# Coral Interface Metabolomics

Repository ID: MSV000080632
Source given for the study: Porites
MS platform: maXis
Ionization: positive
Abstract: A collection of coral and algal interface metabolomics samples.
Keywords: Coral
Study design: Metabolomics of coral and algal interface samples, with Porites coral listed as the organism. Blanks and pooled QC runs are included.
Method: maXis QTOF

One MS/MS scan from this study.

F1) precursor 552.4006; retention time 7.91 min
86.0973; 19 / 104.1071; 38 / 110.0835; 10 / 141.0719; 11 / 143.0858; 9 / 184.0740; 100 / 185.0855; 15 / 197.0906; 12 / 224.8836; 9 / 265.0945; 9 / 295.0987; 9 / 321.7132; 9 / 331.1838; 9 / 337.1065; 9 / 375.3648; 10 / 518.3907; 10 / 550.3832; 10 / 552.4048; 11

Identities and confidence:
F1 (552.4006): Level 3: LPC 20:0 | C28H58NO7P | [M+H]+. Branching and the place of the chain on the backbone are not determined.
Annotated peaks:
  552.4048: C28H59NO7P+ precursor
  184.0740: C5H15NO4P+
  143.0858: C11H11+
  104.1071: C5H14NO+
  86.0973: C5H12N+
